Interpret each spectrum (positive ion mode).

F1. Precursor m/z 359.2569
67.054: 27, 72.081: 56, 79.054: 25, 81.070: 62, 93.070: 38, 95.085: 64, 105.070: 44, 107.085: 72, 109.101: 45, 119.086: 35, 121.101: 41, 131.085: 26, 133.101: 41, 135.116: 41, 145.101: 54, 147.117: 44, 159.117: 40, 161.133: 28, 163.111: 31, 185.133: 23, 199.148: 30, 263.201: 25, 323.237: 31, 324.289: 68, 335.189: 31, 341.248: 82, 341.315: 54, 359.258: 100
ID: The ion is C23H35O3+. Estimated probability 0.96. Elutes at 290 s.
Peak assignments: 359.258 C23H35O3+ precursor | 341.248 C23H33O2+ (loss of H2O) | 323.237 C23H31O+ (loss of 2 H2O) | 263.201 C17H27O2+ (loss of C6H8O) | 199.148 C15H19+ | 185.133 C14H17+ | 163.111 C11H15O+ | 161.133 C12H17+ | 159.117 C12H15+ | 147.117 C11H15+ | 145.101 C11H13+ | 135.116 C10H15+ | 133.101 C10H13+ | 131.085 C10H11+ | 121.101 C9H13+ | 119.086 C9H11+ | 109.101 C8H13+ | 107.085 C8H11+ | 105.070 C8H9+ | 95.085 C7H11+ | 93.070 C7H9+ | 81.070 C6H9+ | 79.054 C6H7+ | 67.054 C5H7+

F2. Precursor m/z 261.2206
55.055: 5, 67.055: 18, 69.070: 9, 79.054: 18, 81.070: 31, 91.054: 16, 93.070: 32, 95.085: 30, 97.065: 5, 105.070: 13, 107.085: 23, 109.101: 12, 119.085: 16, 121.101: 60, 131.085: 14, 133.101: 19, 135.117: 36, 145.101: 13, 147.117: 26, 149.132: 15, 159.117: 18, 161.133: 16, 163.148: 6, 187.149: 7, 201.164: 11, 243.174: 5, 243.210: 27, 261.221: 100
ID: The ion is C18H29O+. Estimated probability 1.00. Elutes at 293 s.
Peak assignments: 261.221 C18H29O+ precursor | 243.210 C18H27+ (loss of H2O) | 201.164 C15H21+ (loss of C3H8O) | 187.149 C14H19+ (loss of C4H10O) | 163.148 C12H19+ (loss of C6H10O) | 161.133 C12H17+ | 159.117 C12H15+ | 149.132 C11H17+ | 147.117 C11H15+ | 145.101 C11H13+ | 135.117 C10H15+ | 133.101 C10H13+ | 131.085 C10H11+ | 121.101 C9H13+ | 119.085 C9H11+ | 109.101 C8H13+ | 107.085 C8H11+ | 105.070 C8H9+ | 97.065 C6H9O+ | 95.085 C7H11+ | 93.070 C7H9+ | 91.054 C7H7+ | 81.070 C6H9+ | 79.054 C6H7+ | 69.070 C5H9+ | 67.055 C5H7+ | 55.055 C4H7+

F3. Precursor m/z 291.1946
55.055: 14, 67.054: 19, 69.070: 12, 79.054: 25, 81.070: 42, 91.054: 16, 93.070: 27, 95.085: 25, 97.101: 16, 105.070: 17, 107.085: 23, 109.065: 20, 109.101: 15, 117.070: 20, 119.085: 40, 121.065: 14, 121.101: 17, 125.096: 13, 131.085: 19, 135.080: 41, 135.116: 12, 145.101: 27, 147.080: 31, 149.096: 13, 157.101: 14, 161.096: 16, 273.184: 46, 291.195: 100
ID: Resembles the [M+H-H2O]+ spectrum of FA 18:3;O2 (m/z 293.2111); the precursor differs by -H2. 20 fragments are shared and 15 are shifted. That gives C18H27O3+. The scaffold is a hypothesis. Elutes at 293 s.
Peak assignments: 291.195 C18H27O3+ precursor | 273.184 C18H25O2+ (loss of H2O) | 161.096 C11H13O+ | 157.101 C12H13+ | 149.096 C10H13O+ | 147.080 C10H11O+ | 145.101 C11H13+ | 135.116 C10H15+ | 135.080 C9H11O+ | 131.085 C10H11+ | 125.096 C8H13O+ | 121.101 C9H13+ | 121.065 C8H9O+ | 119.085 C9H11+ | 117.070 C9H9+ | 109.101 C8H13+ | 109.065 C7H9O+ | 107.085 C8H11+ | 105.070 C8H9+ | 97.101 C7H13+ | 95.085 C7H11+ | 93.070 C7H9+ | 91.054 C7H7+ | 81.070 C6H9+ | 79.054 C6H7+ | 69.070 C5H9+ | 67.054 C5H7+ | 55.055 C4H7+

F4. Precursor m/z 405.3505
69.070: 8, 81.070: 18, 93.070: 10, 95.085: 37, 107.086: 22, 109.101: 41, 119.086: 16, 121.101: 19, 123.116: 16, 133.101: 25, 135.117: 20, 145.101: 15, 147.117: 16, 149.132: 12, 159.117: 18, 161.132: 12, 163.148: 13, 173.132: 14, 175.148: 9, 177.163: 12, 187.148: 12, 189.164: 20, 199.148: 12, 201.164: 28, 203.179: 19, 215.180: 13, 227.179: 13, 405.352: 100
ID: The ion is C30H45+. Estimated probability 0.98. Elutes at 299 s.
Peak assignments: 405.352 C30H45+ precursor | 227.179 C17H23+ | 215.180 C16H23+ | 203.179 C15H23+ | 201.164 C15H21+ | 199.148 C15H19+ | 189.164 C14H21+ | 187.148 C14H19+ | 177.163 C13H21+ | 175.148 C13H19+ | 173.132 C13H17+ | 163.148 C12H19+ | 161.132 C12H17+ | 159.117 C12H15+ | 149.132 C11H17+ | 147.117 C11H15+ | 145.101 C11H13+ | 135.117 C10H15+ | 133.101 C10H13+ | 123.116 C9H15+ | 121.101 C9H13+ | 119.086 C9H11+ | 109.101 C8H13+ | 107.086 C8H11+ | 95.085 C7H11+ | 93.070 C7H9+ | 81.070 C6H9+ | 69.070 C5H9+

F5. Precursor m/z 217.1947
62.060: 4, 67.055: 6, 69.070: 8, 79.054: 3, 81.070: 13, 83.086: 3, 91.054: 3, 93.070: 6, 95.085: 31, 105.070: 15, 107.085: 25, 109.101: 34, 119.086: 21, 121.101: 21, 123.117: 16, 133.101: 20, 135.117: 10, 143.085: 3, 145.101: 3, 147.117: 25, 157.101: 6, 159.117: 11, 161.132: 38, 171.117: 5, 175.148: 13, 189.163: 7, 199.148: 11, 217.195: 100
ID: The ion is C16H25+. Estimated probability 1.00. Elutes at 300 s.
Peak assignments: 217.195 C16H25+ precursor | 189.163 C14H21+ (loss of C2H4) | 175.148 C13H19+ (loss of C3H6) | 161.132 C12H17+ (loss of C4H8) | 159.117 C12H15+ (loss of C4H10) | 147.117 C11H15+ (loss of C5H10) | 145.101 C11H13+ (loss of C5H12) | 135.117 C10H15+ (loss of C6H10) | 133.101 C10H13+ (loss of C6H12) | 123.117 C9H15+ (loss of C7H10) | 121.101 C9H13+ (loss of C7H12) | 119.086 C9H11+ (loss of C7H14) | 109.101 C8H13+ | 107.085 C8H11+ | 105.070 C8H9+ | 95.085 C7H11+ | 93.070 C7H9+ | 91.054 C7H7+ | 83.086 C6H11+ | 81.070 C6H9+ | 79.054 C6H7+ | 69.070 C5H9+ | 67.055 C5H7+

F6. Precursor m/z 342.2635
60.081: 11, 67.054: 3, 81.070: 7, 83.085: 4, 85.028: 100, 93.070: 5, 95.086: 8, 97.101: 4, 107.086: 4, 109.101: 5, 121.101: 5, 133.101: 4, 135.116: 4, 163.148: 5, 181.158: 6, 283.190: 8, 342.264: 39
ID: Lipid: CAR 12:1 (C19H35NO4, [M+H]+). Elutes at 301 s.
Peak assignments: 342.264 C19H36NO4+ precursor | 283.190 C16H27O4+ (loss of C3H9N) | 181.158 C12H21O+ | 163.148 C12H19+ | 135.116 C10H15+ | 133.101 C10H13+ | 121.101 C9H13+ | 109.101 C8H13+ | 107.086 C8H11+ | 95.086 C7H11+ | 93.070 C7H9+ | 85.028 C4H5O2+ | 81.070 C6H9+ | 60.081 C3H10N+

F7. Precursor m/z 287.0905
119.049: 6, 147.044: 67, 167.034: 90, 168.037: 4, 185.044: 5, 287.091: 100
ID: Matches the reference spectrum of Sakuranetin. Formula C16H14O5, ion [M+H]+, structure c12cc(OC)cc(O)c1C(=O)CC(c1ccc(O)cc1)O2. Elutes at 301 s.
Peak assignments: 287.091 C16H15O5+ precursor | 167.034 C8H7O4+ | 147.044 C9H7O2+ | 119.049 C8H7O+

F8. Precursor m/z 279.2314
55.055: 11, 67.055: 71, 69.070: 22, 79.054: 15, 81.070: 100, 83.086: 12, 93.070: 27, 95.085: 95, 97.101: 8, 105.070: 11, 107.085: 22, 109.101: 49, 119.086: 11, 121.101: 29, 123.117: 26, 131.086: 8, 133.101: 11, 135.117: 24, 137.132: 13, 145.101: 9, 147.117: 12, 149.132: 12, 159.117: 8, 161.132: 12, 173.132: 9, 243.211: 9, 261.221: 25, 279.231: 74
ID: The ion is C18H31O2+. Likely class: Fatty Acyls. Estimated probability 1.00. Elutes at 303 s.
Peak assignments: 279.231 C18H31O2+ precursor | 261.221 C18H29O+ (loss of H2O) | 243.211 C18H27+ (loss of 2 H2O) | 161.132 C12H17+ | 149.132 C11H17+ | 147.117 C11H15+ | 145.101 C11H13+ | 137.132 C10H17+ | 135.117 C10H15+ | 133.101 C10H13+ | 131.086 C10H11+ | 123.117 C9H15+ | 121.101 C9H13+ | 119.086 C9H11+ | 109.101 C8H13+ | 107.085 C8H11+ | 105.070 C8H9+ | 97.101 C7H13+ | 95.085 C7H11+ | 93.070 C7H9+ | 83.086 C6H11+ | 81.070 C6H9+ | 79.054 C6H7+ | 69.070 C5H9+ | 67.055 C5H7+ | 55.055 C4H7+

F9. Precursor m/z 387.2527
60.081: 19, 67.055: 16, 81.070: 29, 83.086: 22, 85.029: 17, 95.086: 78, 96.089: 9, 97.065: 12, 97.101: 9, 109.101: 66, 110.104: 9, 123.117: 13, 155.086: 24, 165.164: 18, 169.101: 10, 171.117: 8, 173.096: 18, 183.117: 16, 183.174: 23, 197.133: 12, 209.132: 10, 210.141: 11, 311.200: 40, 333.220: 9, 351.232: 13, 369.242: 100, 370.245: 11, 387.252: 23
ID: The ion is C24H35O4+. Estimated probability 1.00. Elutes at 308 s.
Peak assignments: 387.252 C24H35O4+ precursor | 369.242 C24H33O3+ (loss of H2O) | 351.232 C24H31O2+ (loss of 2 H2O) | 311.200 C21H27O2+ (loss of C3H8O2) | 210.141 C16H18+• | 209.132 C16H17+ | 197.133 C15H17+ | 183.174 C12H23O+ | 183.117 C14H15+ | 173.096 C12H13O+ | 171.117 C13H15+ | 169.101 C13H13+ | 165.164 C12H21+ | 155.086 C12H11+ | 123.117 C9H15+ | 109.101 C8H13+ | 97.101 C7H13+ | 97.065 C6H9O+ | 95.086 C7H11+ | 85.029 C4H5O2+ | 83.086 C6H11+ | 81.070 C6H9+ | 67.055 C5H7+

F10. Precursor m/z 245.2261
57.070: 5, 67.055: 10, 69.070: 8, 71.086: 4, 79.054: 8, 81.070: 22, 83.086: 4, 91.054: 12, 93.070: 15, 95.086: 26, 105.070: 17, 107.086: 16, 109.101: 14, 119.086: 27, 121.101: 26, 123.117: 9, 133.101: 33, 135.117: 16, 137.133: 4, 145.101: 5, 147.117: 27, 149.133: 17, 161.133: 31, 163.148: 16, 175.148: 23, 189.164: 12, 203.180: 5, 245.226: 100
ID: The ion is C18H29+. Estimated probability 1.00. Elutes at 310 s.
Peak assignments: 245.226 C18H29+ precursor | 203.180 C15H23+ (loss of C3H6) | 189.164 C14H21+ (loss of C4H8) | 175.148 C13H19+ (loss of C5H10) | 163.148 C12H19+ (loss of C6H10) | 161.133 C12H17+ (loss of C6H12) | 149.133 C11H17+ (loss of C7H12) | 147.117 C11H15+ (loss of C7H14) | 145.101 C11H13+ | 137.133 C10H17+ | 135.117 C10H15+ | 133.101 C10H13+ | 123.117 C9H15+ | 121.101 C9H13+ | 119.086 C9H11+ | 109.101 C8H13+ | 107.086 C8H11+ | 105.070 C8H9+ | 95.086 C7H11+ | 93.070 C7H9+ | 91.054 C7H7+ | 83.086 C6H11+ | 81.070 C6H9+ | 79.054 C6H7+ | 71.086 C5H11+ | 69.070 C5H9+ | 67.055 C5H7+ | 57.070 C4H9+

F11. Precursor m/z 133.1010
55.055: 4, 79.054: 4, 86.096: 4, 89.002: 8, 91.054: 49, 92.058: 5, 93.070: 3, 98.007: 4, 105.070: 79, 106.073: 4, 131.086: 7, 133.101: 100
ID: The ion is C10H13+. Estimated probability 1.00. Elutes at 310 s.
Peak assignments: 133.101 C10H13+ precursor | 105.070 C8H9+ (loss of C2H4) | 91.054 C7H7+ (loss of C3H6) | 79.054 C6H7+ (loss of C4H6) | 55.055 C4H7+ (loss of C6H6)

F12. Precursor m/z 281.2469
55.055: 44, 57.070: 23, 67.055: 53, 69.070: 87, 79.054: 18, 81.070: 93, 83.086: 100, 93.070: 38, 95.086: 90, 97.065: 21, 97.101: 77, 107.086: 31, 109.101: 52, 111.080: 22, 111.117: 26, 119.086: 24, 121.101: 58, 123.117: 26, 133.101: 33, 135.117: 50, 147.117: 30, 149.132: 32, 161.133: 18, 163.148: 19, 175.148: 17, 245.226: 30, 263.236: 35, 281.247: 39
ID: The ion is C18H33O2+. Likely class: Fatty Acyls. Estimated probability 1.00. Elutes at 310 s.
Peak assignments: 281.247 C18H33O2+ precursor | 263.236 C18H31O+ (loss of H2O) | 245.226 C18H29+ (loss of 2 H2O) | 163.148 C12H19+ | 149.132 C11H17+ | 147.117 C11H15+ | 135.117 C10H15+ | 133.101 C10H13+ | 123.117 C9H15+ | 121.101 C9H13+ | 119.086 C9H11+ | 111.117 C8H15+ | 111.080 C7H11O+ | 109.101 C8H13+ | 107.086 C8H11+ | 97.101 C7H13+ | 97.065 C6H9O+ | 95.086 C7H11+ | 93.070 C7H9+ | 83.086 C6H11+ | 81.070 C6H9+ | 79.054 C6H7+ | 69.070 C5H9+ | 67.055 C5H7+ | 57.070 C4H9+ | 55.055 C4H7+

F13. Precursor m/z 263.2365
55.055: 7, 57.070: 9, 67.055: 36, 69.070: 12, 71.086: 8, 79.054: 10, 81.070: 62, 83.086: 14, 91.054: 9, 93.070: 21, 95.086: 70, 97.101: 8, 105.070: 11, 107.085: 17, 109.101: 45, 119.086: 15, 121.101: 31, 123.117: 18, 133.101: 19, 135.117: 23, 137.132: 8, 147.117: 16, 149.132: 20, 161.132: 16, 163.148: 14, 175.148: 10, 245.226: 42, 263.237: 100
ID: The ion is C18H31O+. Likely class: Fatty Acyls. Estimated probability 1.00. Elutes at 311 s.
Peak assignments: 263.237 C18H31O+ precursor | 245.226 C18H29+ (loss of H2O) | 175.148 C13H19+ (loss of C5H12O) | 163.148 C12H19+ | 161.132 C12H17+ | 149.132 C11H17+ | 147.117 C11H15+ | 137.132 C10H17+ | 135.117 C10H15+ | 133.101 C10H13+ | 123.117 C9H15+ | 121.101 C9H13+ | 119.086 C9H11+ | 109.101 C8H13+ | 107.085 C8H11+ | 105.070 C8H9+ | 97.101 C7H13+ | 95.086 C7H11+ | 93.070 C7H9+ | 91.054 C7H7+ | 83.086 C6H11+ | 81.070 C6H9+ | 79.054 C6H7+ | 71.086 C5H11+ | 69.070 C5H9+ | 67.055 C5H7+ | 57.070 C4H9+ | 55.055 C4H7+

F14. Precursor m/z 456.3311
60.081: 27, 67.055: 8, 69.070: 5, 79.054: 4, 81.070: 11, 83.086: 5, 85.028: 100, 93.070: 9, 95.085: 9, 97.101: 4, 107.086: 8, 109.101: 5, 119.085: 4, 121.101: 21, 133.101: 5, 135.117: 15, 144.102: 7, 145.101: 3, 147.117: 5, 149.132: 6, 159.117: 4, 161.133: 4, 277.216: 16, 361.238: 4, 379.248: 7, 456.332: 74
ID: Fragments are those of a acylcarnitine. Mass fits CAR 18:2;O2, C25H45NO6, as [M+H]+. Elutes at 311 s.
Peak assignments: 456.332 C25H46NO6+ precursor | 379.248 C22H35O5+ (loss of C3H11NO) | 361.238 C22H33O4+ (loss of C3H13NO2) | 277.216 C18H29O2+ | 149.132 C11H17+ | 147.117 C11H15+ | 144.102 C7H14NO2+ | 135.117 C10H15+ | 133.101 C10H13+ | 121.101 C9H13+ | 109.101 C8H13+ | 107.086 C8H11+ | 95.085 C7H11+ | 93.070 C7H9+ | 85.028 C4H5O2+ | 83.086 C6H11+ | 81.070 C6H9+ | 79.054 C6H7+ | 69.070 C5H9+ | 67.055 C5H7+ | 60.081 C3H10N+

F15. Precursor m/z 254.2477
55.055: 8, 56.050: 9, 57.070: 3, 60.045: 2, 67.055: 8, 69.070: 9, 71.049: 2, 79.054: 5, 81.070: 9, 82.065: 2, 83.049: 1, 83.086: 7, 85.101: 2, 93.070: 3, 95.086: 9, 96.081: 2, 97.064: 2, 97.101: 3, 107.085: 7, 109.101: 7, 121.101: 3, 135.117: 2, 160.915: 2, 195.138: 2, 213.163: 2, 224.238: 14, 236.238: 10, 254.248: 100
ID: The ion is C16H32NO+. Estimated probability 1.00. Elutes at 316 s.
Peak assignments: 254.248 C16H32NO+ precursor | 236.238 C16H30N+ (loss of H2O) | 224.238 C15H30N+ (loss of CH2O) | 135.117 C10H15+ | 121.101 C9H13+ | 109.101 C8H13+ | 107.085 C8H11+ | 97.101 C7H13+ | 97.064 C6H9O+ | 96.081 C6H10N+ | 95.086 C7H11+ | 93.070 C7H9+ | 85.101 C6H13+ | 83.086 C6H11+ | 83.049 C5H7O+ | 82.065 C5H8N+ | 81.070 C6H9+ | 79.054 C6H7+ | 71.049 C4H7O+ | 69.070 C5H9+ | 67.055 C5H7+ | 60.045 C2H6NO+ | 57.070 C4H9+ | 56.050 C3H6N+ | 55.055 C4H7+

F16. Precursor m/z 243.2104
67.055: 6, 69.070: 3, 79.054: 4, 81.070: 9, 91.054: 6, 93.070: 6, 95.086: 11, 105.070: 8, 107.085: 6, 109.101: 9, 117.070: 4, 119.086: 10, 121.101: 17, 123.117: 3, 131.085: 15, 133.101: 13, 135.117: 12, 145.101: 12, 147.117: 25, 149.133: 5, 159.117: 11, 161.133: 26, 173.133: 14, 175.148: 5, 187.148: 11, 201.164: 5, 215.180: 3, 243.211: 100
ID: The ion is C18H27+. Estimated probability 1.00. Elutes at 319 s.
Peak assignments: 243.211 C18H27+ precursor | 215.180 C16H23+ (loss of C2H4) | 201.164 C15H21+ (loss of C3H6) | 187.148 C14H19+ (loss of C4H8) | 175.148 C13H19+ (loss of C5H8) | 173.133 C13H17+ (loss of C5H10) | 161.133 C12H17+ (loss of C6H10) | 159.117 C12H15+ (loss of C6H12) | 149.133 C11H17+ (loss of C7H10) | 147.117 C11H15+ (loss of C7H12) | 145.101 C11H13+ (loss of C7H14) | 135.117 C10H15+ | 133.101 C10H13+ | 131.085 C10H11+ | 123.117 C9H15+ | 121.101 C9H13+ | 119.086 C9H11+ | 117.070 C9H9+ | 109.101 C8H13+ | 107.085 C8H11+ | 105.070 C8H9+ | 95.086 C7H11+ | 93.070 C7H9+ | 91.054 C7H7+ | 81.070 C6H9+ | 79.054 C6H7+ | 69.070 C5H9+ | 67.055 C5H7+

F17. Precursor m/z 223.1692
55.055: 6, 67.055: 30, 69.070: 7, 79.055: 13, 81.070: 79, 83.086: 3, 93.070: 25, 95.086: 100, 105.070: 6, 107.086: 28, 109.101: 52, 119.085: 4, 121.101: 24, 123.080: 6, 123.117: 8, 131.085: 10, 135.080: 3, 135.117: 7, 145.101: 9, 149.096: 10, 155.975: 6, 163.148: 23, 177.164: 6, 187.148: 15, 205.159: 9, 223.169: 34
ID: The ion is C14H23O2+. Estimated probability 1.00. Elutes at 322 s.
Peak assignments: 223.169 C14H23O2+ precursor | 205.159 C14H21O+ (loss of H2O) | 187.148 C14H19+ (loss of 2 H2O) | 177.164 C13H21+ (loss of CH2O2) | 163.148 C12H19+ (loss of C2H4O2) | 149.096 C10H13O+ (loss of C4H10O) | 145.101 C11H13+ (loss of C3H10O2) | 135.117 C10H15+ (loss of C4H8O2) | 123.117 C9H15+ | 123.080 C8H11O+ | 121.101 C9H13+ | 109.101 C8H13+ | 107.086 C8H11+ | 105.070 C8H9+ | 95.086 C7H11+ | 93.070 C7H9+ | 81.070 C6H9+ | 79.055 C6H7+ | 69.070 C5H9+ | 67.055 C5H7+ | 55.055 C4H7+

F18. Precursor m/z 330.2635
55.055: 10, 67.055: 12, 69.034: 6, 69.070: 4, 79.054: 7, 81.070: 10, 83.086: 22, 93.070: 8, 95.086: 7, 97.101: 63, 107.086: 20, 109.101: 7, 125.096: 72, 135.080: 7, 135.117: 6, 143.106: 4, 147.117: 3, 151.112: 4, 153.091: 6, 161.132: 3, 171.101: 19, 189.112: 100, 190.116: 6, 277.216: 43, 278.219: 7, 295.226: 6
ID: Likely formula C18H32O4 ([M+NH4]+, ion C18H36NO4+). Likely class: Fatty Acyls. Estimated probability 0.97. Elutes at 322 s.
Peak assignments: 295.226 C18H31O3+ (loss of H2O + NH3) | 277.216 C18H29O2+ (loss of 2 H2O + NH3) | 189.112 C9H17O4+ | 171.101 C9H15O3+ | 153.091 C9H13O2+ | 135.117 C10H15+ | 135.080 C9H11O+ | 125.096 C8H13O+ | 109.101 C8H13+ | 107.086 C8H11+ | 97.101 C7H13+ | 95.086 C7H11+ | 93.070 C7H9+ | 83.086 C6H11+ | 81.070 C6H9+ | 79.054 C6H7+ | 69.034 C4H5O+ | 67.055 C5H7+ | 55.055 C4H7+

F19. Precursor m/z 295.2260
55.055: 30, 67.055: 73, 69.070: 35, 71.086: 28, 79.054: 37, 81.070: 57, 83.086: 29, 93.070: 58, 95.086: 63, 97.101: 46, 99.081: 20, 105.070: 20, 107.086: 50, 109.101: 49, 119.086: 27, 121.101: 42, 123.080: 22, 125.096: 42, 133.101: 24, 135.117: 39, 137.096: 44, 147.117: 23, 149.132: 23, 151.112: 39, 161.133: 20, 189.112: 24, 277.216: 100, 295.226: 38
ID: The ion is C18H31O3+. Estimated probability 1.00. Elutes at 323 s.
Peak assignments: 295.226 C18H31O3+ precursor | 277.216 C18H29O2+ (loss of H2O) | 161.133 C12H17+ | 151.112 C10H15O+ | 149.132 C11H17+ | 147.117 C11H15+ | 137.096 C9H13O+ | 135.117 C10H15+ | 133.101 C10H13+ | 125.096 C8H13O+ | 123.080 C8H11O+ | 121.101 C9H13+ | 119.086 C9H11+ | 109.101 C8H13+ | 107.086 C8H11+ | 105.070 C8H9+ | 99.081 C6H11O+ | 97.101 C7H13+ | 95.086 C7H11+ | 93.070 C7H9+ | 83.086 C6H11+ | 81.070 C6H9+ | 79.054 C6H7+ | 71.086 C5H11+ | 69.070 C5H9+ | 67.055 C5H7+ | 55.055 C4H7+

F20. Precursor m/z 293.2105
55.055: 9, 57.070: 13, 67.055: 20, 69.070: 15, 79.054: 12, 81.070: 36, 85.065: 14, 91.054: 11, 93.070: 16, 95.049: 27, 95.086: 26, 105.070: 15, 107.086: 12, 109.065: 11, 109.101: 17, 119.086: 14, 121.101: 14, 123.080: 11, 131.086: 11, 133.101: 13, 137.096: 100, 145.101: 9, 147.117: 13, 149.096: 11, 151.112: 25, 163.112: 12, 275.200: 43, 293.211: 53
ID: The ion is C18H29O3+. Estimated probability 1.00. Elutes at 324 s.
Peak assignments: 293.211 C18H29O3+ precursor | 275.200 C18H27O2+ (loss of H2O) | 163.112 C11H15O+ | 151.112 C10H15O+ | 149.096 C10H13O+ | 147.117 C11H15+ | 145.101 C11H13+ | 137.096 C9H13O+ | 133.101 C10H13+ | 131.086 C10H11+ | 123.080 C8H11O+ | 121.101 C9H13+ | 119.086 C9H11+ | 109.101 C8H13+ | 109.065 C7H9O+ | 107.086 C8H11+ | 105.070 C8H9+ | 95.086 C7H11+ | 95.049 C6H7O+ | 93.070 C7H9+ | 91.054 C7H7+ | 85.065 C5H9O+ | 81.070 C6H9+ | 79.054 C6H7+ | 69.070 C5H9+ | 67.055 C5H7+ | 57.070 C4H9+ | 55.055 C4H7+

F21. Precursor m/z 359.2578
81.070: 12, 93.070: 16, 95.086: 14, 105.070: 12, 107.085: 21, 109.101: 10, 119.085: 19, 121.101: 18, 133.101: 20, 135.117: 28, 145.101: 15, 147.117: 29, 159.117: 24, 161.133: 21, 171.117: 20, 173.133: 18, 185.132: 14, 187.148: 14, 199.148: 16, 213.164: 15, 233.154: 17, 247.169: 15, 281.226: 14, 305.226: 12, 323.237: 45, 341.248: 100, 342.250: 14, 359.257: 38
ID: The ion is C23H35O3+. Likely class: Steroids and steroid derivatives. Estimated probability 0.99. Elutes at 326 s.
Peak assignments: 359.257 C23H35O3+ precursor | 341.248 C23H33O2+ (loss of H2O) | 323.237 C23H31O+ (loss of 2 H2O) | 305.226 C23H29+ (loss of 3 H2O) | 281.226 C21H29+ (loss of C2H6O3) | 247.169 C16H23O2+ | 233.154 C15H21O2+ | 213.164 C16H21+ | 199.148 C15H19+ | 187.148 C14H19+ | 185.132 C14H17+ | 173.133 C13H17+ | 171.117 C13H15+ | 161.133 C12H17+ | 159.117 C12H15+ | 147.117 C11H15+ | 145.101 C11H13+ | 135.117 C10H15+ | 133.101 C10H13+ | 121.101 C9H13+ | 119.085 C9H11+ | 109.101 C8H13+ | 107.085 C8H11+ | 105.070 C8H9+ | 95.086 C7H11+ | 93.070 C7H9+ | 81.070 C6H9+

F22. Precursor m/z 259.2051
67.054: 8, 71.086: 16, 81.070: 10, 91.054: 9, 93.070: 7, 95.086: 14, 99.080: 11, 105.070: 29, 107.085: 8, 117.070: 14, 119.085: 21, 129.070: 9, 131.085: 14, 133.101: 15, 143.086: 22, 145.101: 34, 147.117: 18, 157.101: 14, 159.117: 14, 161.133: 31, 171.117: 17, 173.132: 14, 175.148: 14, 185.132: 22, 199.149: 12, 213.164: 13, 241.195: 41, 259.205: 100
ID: The ion is C18H27O+. Estimated probability 1.00. Elutes at 329 s.
Peak assignments: 259.205 C18H27O+ precursor | 241.195 C18H25+ (loss of H2O) | 213.164 C16H21+ (loss of C2H6O) | 199.149 C15H19+ (loss of C3H8O) | 185.132 C14H17+ (loss of C4H10O) | 175.148 C13H19+ (loss of C5H8O) | 173.132 C13H17+ (loss of C5H10O) | 171.117 C13H15+ (loss of C5H12O) | 161.133 C12H17+ (loss of C6H10O) | 159.117 C12H15+ | 157.101 C12H13+ | 147.117 C11H15+ | 145.101 C11H13+ | 143.086 C11H11+ | 133.101 C10H13+ | 131.085 C10H11+ | 129.070 C10H9+ | 119.085 C9H11+ | 117.070 C9H9+ | 107.085 C8H11+ | 105.070 C8H9+ | 99.080 C6H11O+ | 95.086 C7H11+ | 93.070 C7H9+ | 91.054 C7H7+ | 81.070 C6H9+ | 71.086 C5H11+ | 67.054 C5H7+

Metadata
Sample origin: Homo sapiens
MS platform: Q Exactive
Preparation in this study: Fecal samples resuspended in 5 or 50 percent ACN or MeOH; Q Exactive LC-MS/MS.
Material: feces
Extract: 50% methanol
Study: Fecal characterization test dataset
Repository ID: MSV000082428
